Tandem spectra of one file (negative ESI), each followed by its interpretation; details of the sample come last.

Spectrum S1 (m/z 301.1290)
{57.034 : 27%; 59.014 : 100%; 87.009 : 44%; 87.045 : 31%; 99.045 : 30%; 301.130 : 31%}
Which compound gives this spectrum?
Ion formula C14H21O7-; adduct and structure open. Confidence 0.98. tR 13.6 min. CE 30.
Fragment ions: 57.034 C3H5O-; 59.014 C2H3O2-; 87.009 C3H3O3-; 87.045 C4H7O2-; 99.045 C5H7O2-; 301.130 precursor

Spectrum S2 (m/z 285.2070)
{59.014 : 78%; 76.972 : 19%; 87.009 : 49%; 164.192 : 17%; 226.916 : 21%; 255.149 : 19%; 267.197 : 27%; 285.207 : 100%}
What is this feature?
Ion formula C16H29O4-; adduct and structure open. Confidence 1.00. tR 13.6 min. CE 30.
Fragment ions: 59.014 C2H3O2-; 87.009 C3H3O3-; 267.197 C16H27O3- (H2O lost); 285.207 precursor

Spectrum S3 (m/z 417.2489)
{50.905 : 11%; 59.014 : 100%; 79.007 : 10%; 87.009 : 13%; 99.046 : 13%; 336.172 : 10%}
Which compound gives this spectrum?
Ion formula C21H37O8-; adduct and structure open. Confidence 0.98. tR 13.6 min. CE 30.
Fragment ions: 59.014 C2H3O2-; 87.009 C3H3O3-; 99.046 C5H7O2-

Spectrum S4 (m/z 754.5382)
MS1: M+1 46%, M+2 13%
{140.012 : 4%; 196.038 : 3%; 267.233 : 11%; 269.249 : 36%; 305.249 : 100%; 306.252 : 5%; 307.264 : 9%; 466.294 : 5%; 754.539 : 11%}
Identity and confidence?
phosphatidylethanolamine; PE 17:0_20:3; C42H78NO8P; [M-H]-. tR 13.6 min. CE 30.
Fragment ions: 140.012 C2H7NO4P-; 267.233 C17H31O2-; 269.249 C17H33O2-; 305.249 C20H33O2-; 307.264 C20H35O2-; 466.294 C22H45NO7P-; 754.539 precursor

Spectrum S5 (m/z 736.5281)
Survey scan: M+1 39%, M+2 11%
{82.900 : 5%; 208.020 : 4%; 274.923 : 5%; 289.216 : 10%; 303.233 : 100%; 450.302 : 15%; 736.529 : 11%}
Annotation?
Likely formula C42H76NO7P ([M-H]-, ion C42H75NO7P-). Likely class: Glycerophospholipids. Confidence 0.92. tR 13.6 min. CE 30.
Fragment ions: 303.233 C20H31O2-; 736.529 precursor

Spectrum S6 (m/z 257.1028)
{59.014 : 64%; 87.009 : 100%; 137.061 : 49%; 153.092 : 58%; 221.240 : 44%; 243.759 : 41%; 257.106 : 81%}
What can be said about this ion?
Ion formula C12H17O6-; adduct and structure open. Confidence 0.98. tR 13.6 min. CE 30.
Fragment ions: 59.014 C2H3O2-; 87.009 C3H3O3-; 137.061 C8H9O2-; 153.092 C9H13O2-; 257.106 precursor

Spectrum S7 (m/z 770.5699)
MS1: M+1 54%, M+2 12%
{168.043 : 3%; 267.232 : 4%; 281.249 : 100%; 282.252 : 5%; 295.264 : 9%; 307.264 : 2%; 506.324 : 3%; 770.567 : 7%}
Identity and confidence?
Likely formula C43H82NO8P ([M-H]-, ion C43H81NO8P-). Likely class: Glycerophospholipids. Confidence 0.99. tR 13.6 min. CE 30.
Fragment ions: 267.232 C17H31O2-; 281.249 C18H33O2-; 295.264 C19H35O2-; 770.567 precursor

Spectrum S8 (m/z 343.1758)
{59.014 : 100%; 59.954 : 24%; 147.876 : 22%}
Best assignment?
Ion formula C17H27O7-; adduct and structure open. Confidence 0.91. tR 13.6 min. CE 30.
Fragment ions: 59.014 C2H3O2-

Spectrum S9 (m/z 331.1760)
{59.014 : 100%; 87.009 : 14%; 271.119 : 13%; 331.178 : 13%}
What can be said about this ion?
Ion formula C16H27O7-; adduct and structure open. Confidence 0.98. tR 13.6 min. CE 30.
Fragment ions: 59.014 C2H3O2-; 87.009 C3H3O3-; 271.119 C13H19O6- (C3H8O lost); 331.178 precursor

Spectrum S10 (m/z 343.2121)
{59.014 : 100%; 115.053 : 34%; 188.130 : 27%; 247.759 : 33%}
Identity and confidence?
Ion formula C18H31O6-; adduct and structure open. Confidence 0.96. tR 13.6 min. CE 30.
Fragment ions: 59.014 C2H3O2-

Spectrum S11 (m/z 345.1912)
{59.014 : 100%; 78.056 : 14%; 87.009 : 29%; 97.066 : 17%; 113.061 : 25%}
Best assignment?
Ion formula C17H29O7-; adduct and structure open. Confidence 0.97. tR 13.6 min. CE 30.
Fragment ions: 59.014 C2H3O2-; 87.009 C3H3O3-; 97.066 C6H9O-; 113.061 C6H9O2-

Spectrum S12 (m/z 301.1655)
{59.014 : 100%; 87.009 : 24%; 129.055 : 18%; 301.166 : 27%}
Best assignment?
Ion formula C15H25O6-; adduct and structure open. Confidence 0.99. tR 13.6 min. CE 30.
Fragment ions: 59.014 C2H3O2-; 87.009 C3H3O3-; 129.055 C6H9O3-; 301.166 precursor

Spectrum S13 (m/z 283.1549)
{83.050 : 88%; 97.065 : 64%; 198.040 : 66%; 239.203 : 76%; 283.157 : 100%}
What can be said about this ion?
Ion formula C15H23O5-; adduct and structure open. Confidence 0.92. tR 13.6 min. CE 30.
Fragment ions: 83.050 C5H7O-; 97.065 C6H9O-; 283.157 precursor

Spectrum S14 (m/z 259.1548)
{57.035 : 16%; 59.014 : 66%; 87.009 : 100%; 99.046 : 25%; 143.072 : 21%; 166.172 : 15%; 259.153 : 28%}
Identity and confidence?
Ion formula C13H23O5-; adduct and structure open. Confidence 1.00. tR 13.6 min. CE 30.
Fragment ions: 57.035 C3H5O-; 59.014 C2H3O2-; 87.009 C3H3O3-; 99.046 C5H7O2-; 143.072 C7H11O3-; 259.153 precursor

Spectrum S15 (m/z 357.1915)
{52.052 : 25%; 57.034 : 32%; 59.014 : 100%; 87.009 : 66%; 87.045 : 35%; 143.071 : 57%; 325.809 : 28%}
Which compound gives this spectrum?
Ion formula C18H29O7-; adduct and structure open. Confidence 0.99. tR 13.6 min. CE 30.
Fragment ions: 57.034 C3H5O-; 59.014 C2H3O2-; 87.009 C3H3O3-; 87.045 C4H7O2-; 143.071 C7H11O3-

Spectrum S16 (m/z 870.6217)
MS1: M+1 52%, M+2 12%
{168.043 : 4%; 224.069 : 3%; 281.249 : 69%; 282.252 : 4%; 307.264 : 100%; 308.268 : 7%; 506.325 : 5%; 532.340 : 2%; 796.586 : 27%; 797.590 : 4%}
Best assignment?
Lipid: PC 18:1_20:2 (C46H86NO8P, [M+CH3COO]-). Chain lengths come from the fragments; sn-positions and double-bond positions are open. tR 13.6 min. CE 30.
Fragment ions: 281.249 C18H33O2-; 307.264 C20H35O2-; 506.325 C25H49NO7P-; 796.586 C45H83NO8P- (C3H6O2 lost)

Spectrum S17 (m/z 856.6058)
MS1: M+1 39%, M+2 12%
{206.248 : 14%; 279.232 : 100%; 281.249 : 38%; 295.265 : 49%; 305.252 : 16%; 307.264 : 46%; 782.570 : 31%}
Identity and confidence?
phosphatidylcholine; PC 18:2_19:1; C45H84NO8P; [M+CH3COO]-. tR 13.6 min. CE 30.
Fragment ions: 279.232 C18H31O2-; 281.249 C18H33O2-; 295.265 C19H35O2-; 307.264 C20H35O2-; 782.570 C44H81NO8P- (C3H6O2 lost)

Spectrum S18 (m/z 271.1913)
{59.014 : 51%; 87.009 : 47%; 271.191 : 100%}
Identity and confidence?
Ion formula C15H27O4-; adduct and structure open. Confidence 0.99. tR 13.6 min. CE 30.
Fragment ions: 59.014 C2H3O2-; 87.009 C3H3O3-; 271.191 precursor

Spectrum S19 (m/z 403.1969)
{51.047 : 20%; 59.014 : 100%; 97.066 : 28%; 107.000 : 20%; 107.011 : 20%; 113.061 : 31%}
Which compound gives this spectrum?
Ion formula C19H31O9-; adduct and structure open. Confidence 0.99. tR 13.6 min. CE 30.
Fragment ions: 59.014 C2H3O2-; 97.066 C6H9O-; 113.061 C6H9O2-

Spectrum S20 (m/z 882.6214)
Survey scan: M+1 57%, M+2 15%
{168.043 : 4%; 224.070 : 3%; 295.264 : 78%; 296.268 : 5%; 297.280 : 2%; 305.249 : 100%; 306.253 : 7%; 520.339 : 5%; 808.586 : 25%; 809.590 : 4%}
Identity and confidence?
PC 19:1_20:3, C47H86NO8P, [M+CH3COO]-; phosphatidylcholine by its class-specific fragments. tR 13.6 min. CE 30.
Fragment ions: 295.264 C19H35O2-; 305.249 C20H33O2-; 808.586 C46H83NO8P- (C3H6O2 lost)

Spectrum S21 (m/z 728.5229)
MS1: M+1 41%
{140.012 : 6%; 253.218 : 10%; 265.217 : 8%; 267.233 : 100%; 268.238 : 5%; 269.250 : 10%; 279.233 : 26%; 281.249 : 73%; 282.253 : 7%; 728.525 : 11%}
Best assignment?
PE 17:1_18:1, C40H76NO8P, [M-H]-; phosphatidylethanolamine by its class-specific fragments. tR 13.6 min. CE 30.
Fragment ions: 140.012 C2H7NO4P-; 253.218 C16H29O2-; 265.217 C17H29O2-; 267.233 C17H31O2-; 279.233 C18H31O2-; 281.249 C18H33O2-; 728.525 precursor

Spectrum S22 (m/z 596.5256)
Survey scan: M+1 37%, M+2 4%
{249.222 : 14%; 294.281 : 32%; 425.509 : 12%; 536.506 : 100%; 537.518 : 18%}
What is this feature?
Likely formula C34H67NO3 ([M+CH3COO]-, ion C36H70NO5-). Confidence 1.00. tR 13.6 min. CE 30.
Fragment ions: 249.222 C17H29O-; 294.281 C19H36NO-; 536.506 C34H66NO3- (C2H4O2 lost)

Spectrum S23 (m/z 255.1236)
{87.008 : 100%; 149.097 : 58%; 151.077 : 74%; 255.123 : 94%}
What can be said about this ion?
Ion formula C13H19O5-; adduct and structure open. Confidence 0.97. tR 13.6 min. CE 30.
Fragment ions: 87.008 C3H3O3-; 149.097 C10H13O-; 151.077 C9H11O2-; 255.123 precursor

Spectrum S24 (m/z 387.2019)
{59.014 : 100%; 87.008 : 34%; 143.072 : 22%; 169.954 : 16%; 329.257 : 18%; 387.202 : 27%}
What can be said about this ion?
Ion formula C19H31O8-; adduct and structure open. Confidence 0.98. tR 13.6 min. CE 30.
Fragment ions: 59.014 C2H3O2-; 87.008 C3H3O3-; 143.072 C7H11O3-; 387.202 precursor

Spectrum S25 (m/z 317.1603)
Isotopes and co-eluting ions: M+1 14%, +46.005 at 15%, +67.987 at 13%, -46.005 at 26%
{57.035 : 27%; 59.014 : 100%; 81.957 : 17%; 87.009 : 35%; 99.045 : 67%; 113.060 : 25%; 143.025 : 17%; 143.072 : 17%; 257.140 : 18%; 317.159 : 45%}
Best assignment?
Ion formula C15H25O7-; adduct and structure open. Confidence 0.92. tR 13.6 min. CE 30.
Fragment ions: 57.035 C3H5O-; 59.014 C2H3O2-; 87.009 C3H3O3-; 99.045 C5H7O2-; 113.060 C6H9O2-; 143.072 C7H11O3-; 317.159 precursor

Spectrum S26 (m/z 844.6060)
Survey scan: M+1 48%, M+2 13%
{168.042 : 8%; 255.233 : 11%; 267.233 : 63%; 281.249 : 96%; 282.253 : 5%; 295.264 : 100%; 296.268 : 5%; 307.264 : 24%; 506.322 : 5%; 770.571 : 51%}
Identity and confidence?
PC 36:2, C44H84NO8P, [M+CH3COO]-; phosphatidylcholine by its class-specific fragments. tR 13.6 min. CE 30.
Fragment ions: 168.042 C4H11NO4P-; 255.233 C16H31O2-; 267.233 C17H31O2-; 281.249 C18H33O2-; 295.264 C19H35O2-; 307.264 C20H35O2-; 770.571 C43H81NO8P- (C3H6O2 lost)

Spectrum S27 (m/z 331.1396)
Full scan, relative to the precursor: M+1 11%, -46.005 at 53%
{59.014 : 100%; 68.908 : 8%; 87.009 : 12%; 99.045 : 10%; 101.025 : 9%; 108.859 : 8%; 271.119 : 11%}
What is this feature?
Ion formula C15H23O8-; adduct and structure open. Confidence 0.99. tR 13.6 min. CE 30.
Fragment ions: 59.014 C2H3O2-; 87.009 C3H3O3-; 99.045 C5H7O2-; 101.025 C4H5O3-; 271.119 C13H19O6- (C2H4O2 lost)

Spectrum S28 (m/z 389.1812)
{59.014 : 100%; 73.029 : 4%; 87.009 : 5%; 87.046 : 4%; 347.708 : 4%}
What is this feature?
Ion formula C18H29O9-; adduct and structure open. Confidence 0.97. tR 13.6 min. CE 30.
Fragment ions: 59.014 C2H3O2-; 73.029 C3H5O2-; 87.009 C3H3O3-; 87.046 C4H7O2-

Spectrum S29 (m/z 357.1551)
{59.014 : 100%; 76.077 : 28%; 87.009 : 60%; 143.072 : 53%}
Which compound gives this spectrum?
Ion formula C17H25O8-; adduct and structure open. Confidence 0.90. tR 13.6 min. CE 30.
Fragment ions: 59.014 C2H3O2-; 87.009 C3H3O3-; 143.072 C7H11O3-

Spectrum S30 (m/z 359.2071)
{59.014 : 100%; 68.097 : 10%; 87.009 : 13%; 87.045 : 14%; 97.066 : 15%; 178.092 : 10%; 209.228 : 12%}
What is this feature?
Ion formula C18H31O7-; adduct and structure open. Confidence 0.98. tR 13.6 min. CE 30.
Fragment ions: 59.014 C2H3O2-; 87.009 C3H3O3-; 87.045 C4H7O2-; 97.066 C6H9O-; 209.228 C15H29-

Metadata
Organism: Caenorhabditis elegans
Mass spectrometer: Thermo Orbitrap ID-X Tribrid
Genotype: wild type
Method: negative mode lipidomics, C18
Medium: NGM plates with OP50, 51 mM NaCl
Material: whole worms (day 1 adults)
Time: day 1 adult
Sample: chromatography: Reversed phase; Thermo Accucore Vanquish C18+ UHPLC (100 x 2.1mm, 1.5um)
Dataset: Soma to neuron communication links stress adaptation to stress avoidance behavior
